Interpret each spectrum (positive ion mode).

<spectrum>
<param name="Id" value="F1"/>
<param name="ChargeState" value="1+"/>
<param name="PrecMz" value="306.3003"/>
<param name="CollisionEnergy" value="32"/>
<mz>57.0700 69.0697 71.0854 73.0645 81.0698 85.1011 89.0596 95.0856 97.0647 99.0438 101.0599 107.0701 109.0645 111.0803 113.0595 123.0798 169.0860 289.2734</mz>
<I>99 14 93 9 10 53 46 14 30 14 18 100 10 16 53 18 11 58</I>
<ion>"C4H9+" "C5H9+" "C5H11+" "C4H9O+" "C6H9+" "C6H13+" "" "C7H11+" "C6H9O+" "" "C5H9O2+" "C4H11O3+" "" "C7H11O+" "" "" "" "C17H37O3+ loss of NH3"</ion>
</spectrum>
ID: C17H40NO3+; most likely C17H36O3 as [M+NH4]+. No structure assigned. Confidence 0.92. Elutes at 5.6 min.
Ranked candidates for C17H36O3 [M+NH4]+: 2-(2-tridecoxyethoxy)ethanol, CCCCCCCCCCCCCOCCOCCO (0.16); other (0.84)

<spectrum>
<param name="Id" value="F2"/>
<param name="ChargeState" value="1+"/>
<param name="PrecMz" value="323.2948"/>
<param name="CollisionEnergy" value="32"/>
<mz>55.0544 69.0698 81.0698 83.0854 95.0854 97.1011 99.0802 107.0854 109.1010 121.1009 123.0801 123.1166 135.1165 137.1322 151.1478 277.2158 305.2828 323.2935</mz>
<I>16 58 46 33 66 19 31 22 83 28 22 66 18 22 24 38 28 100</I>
<ion>"C4H7+" "C5H9+" "C6H9+" "C6H11+" "C7H11+" "C7H13+" "C6H11O+" "C8H11+" "C8H13+" "" "" "" "C10H15+" "C10H17+" "C11H19+" "" "C21H37O+ loss of H2O" "C21H39O2+ (precursor)"</ion>
</spectrum>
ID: Composition C21H39O2+; not identified further. Confidence 0.97. Elutes at 5.7 min.

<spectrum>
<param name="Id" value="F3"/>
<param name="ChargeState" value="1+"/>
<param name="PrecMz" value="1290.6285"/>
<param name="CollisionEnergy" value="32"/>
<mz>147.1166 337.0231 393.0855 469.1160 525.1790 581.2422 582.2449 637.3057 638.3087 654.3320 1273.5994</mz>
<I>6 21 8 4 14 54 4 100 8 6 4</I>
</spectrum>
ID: Unassigned. Elutes at 5.7 min.

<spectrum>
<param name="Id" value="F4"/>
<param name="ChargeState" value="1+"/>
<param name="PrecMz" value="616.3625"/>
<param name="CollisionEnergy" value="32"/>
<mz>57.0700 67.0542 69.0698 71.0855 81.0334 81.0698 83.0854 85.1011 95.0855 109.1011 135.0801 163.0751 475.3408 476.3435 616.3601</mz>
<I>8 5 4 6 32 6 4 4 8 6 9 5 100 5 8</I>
<ion>"C4H9+" "C5H7+" "C5H9+" "C5H11+" "C5H5O+" "C6H9+" "C6H11+" "" "C7H11+" "C8H13+" "C9H11O+" "C10H11O2+" "C29H47O5+" "" "C31H55NO9P+ (precursor)"</ion>
</spectrum>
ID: Composition C31H55NO9P+; not identified further. Class: Glycerophospholipids. Confidence 0.91. Elutes at 5.7 min.

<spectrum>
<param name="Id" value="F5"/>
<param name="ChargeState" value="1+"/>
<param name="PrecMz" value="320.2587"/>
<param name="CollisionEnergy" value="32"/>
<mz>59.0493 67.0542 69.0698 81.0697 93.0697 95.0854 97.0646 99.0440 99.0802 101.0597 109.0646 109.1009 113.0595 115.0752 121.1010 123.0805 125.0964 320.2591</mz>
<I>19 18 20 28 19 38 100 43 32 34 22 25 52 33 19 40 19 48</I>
<ion>"C3H7O+" "C5H7+" "C5H9+" "C6H9+" "C7H9+" "C7H11+" "C6H9O+" "C5H7O2+" "C6H11O+" "C5H9O2+" "C7H9O+" "C8H13+" "C6H9O2+" "C6H11O2+" "" "" "C8H13O+" "C20H34NO2+ (precursor)"</ion>
</spectrum>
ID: Composition C20H34NO2+; not identified further. Confidence 0.99. Elutes at 5.8 min.

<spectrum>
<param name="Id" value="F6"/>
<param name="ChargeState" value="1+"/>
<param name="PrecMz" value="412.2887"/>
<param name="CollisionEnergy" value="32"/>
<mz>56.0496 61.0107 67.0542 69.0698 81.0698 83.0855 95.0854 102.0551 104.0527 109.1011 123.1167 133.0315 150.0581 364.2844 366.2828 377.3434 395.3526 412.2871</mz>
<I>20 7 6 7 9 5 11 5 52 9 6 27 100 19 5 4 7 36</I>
<ion>"C3H6N+" "C2H5S+" "C5H7+" "C5H9+" "C6H9+" "C6H11+" "C7H11+" "C4H8NO2+" "C4H10NS+" "C8H13+" "" "C5H9O2S+" "C5H12NO2S+" "C22H38NO3+ loss of CH4S" "C22H40NOS+ loss of CH2O2" "" "" "C23H42NO3S+ (precursor)"</ion>
</spectrum>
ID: Lipid FA 18:2 amide of methionine (C23H41NO3S, [M+H]+), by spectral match. Double-bond position and branching are not determined. Belongs to N-acyl amide. Elutes at 5.8 min.

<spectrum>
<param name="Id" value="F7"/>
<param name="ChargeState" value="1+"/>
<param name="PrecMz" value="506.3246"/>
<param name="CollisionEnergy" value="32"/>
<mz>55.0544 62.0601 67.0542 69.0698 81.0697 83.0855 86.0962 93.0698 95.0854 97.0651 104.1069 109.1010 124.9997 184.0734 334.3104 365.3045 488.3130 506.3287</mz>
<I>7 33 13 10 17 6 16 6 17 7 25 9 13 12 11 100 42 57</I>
<ion>"C4H7+" "C2H8NO+" "C5H7+" "C5H9+" "C6H9+" "C6H11+" "C5H12N+" "C7H9+" "C7H11+" "C6H9O+" "C5H14NO+" "C8H13+" "C2H6O4P+" "C5H15NO4P+" "C22H40NO+" "C23H41O3+" "C25H47NO6P+ loss of H2O" "C25H49NO7P+ (precursor)"</ion>
</spectrum>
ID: Precursor ion composition C25H49NO7P+; no structure assigned. Elutes at 5.8 min.

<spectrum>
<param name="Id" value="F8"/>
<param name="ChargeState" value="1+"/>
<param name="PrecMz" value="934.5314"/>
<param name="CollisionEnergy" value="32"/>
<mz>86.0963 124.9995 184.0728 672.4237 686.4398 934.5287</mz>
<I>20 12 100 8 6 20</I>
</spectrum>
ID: Not annotated. Elutes at 5.8 min.

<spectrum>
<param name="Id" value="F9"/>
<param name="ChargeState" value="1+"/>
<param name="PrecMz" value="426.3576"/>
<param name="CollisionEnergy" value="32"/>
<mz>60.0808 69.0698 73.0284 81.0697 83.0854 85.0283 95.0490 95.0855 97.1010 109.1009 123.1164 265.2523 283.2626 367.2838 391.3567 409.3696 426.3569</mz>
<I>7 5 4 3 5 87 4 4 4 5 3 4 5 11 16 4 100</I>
<ion>"C3H10N+" "C5H9+" "C3H5O2+" "" "C6H11+" "C4H5O2+" "C6H7O+" "C7H11+" "C7H13+" "C8H13+" "" "C18H33O+" "C18H35O2+" "C22H39O4+ loss of C3H9N" "" "" "C25H48NO4+ (precursor)"</ion>
</spectrum>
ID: Level 3: CAR 18:1 | C25H47NO4 | [M+H]+. Elutes at 5.8 min.

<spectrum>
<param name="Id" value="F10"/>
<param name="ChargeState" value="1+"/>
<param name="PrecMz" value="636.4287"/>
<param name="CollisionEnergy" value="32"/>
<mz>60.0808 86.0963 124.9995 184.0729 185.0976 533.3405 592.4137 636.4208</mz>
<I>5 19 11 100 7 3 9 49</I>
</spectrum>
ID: Not annotated. Elutes at 5.8 min.

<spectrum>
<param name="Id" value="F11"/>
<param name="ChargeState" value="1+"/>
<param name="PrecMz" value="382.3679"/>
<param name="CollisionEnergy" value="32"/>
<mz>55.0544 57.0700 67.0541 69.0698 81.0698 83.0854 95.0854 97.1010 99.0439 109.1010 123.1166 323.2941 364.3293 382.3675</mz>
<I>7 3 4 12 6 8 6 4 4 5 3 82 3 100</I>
<ion>"C4H7+" "" "C5H7+" "C5H9+" "C6H9+" "C6H11+" "C7H11+" "C7H13+" "C5H7O2+" "C8H13+" "" "C21H39O2+ loss of C3H9N" "" "C24H48NO2+ (precursor)"</ion>
</spectrum>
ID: C24H48NO2+; most likely C24H48NO2 as [M]+. No structure assigned. Class: Organonitrogen compounds. Confidence 0.91. Elutes at 5.9 min.

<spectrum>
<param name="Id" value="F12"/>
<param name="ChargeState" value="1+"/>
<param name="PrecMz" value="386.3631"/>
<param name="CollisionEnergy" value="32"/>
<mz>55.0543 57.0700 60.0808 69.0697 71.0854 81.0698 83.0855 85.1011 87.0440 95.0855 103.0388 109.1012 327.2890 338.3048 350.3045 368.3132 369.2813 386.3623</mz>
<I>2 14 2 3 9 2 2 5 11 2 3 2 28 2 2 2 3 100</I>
<ion>"C4H7+" "C4H9+" "C3H10N+" "C5H9+" "C5H11+" "C6H9+" "C6H11+" "C6H13+" "C4H7O2+" "C7H11+" "C4H7O3+" "C8H13+" "C20H39O3+ loss of C3H9N" "C21H40NO2+ loss of C2H8O" "" "" "" "C23H48NO3+ (precursor)"</ion>
</spectrum>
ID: Composition C23H48NO3+; not identified further. Confidence 0.92. Elutes at 5.9 min.

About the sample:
Species: Mus musculus
Acquired on: Thermo Q Exactive HF hybrid Orbitrap
Sample: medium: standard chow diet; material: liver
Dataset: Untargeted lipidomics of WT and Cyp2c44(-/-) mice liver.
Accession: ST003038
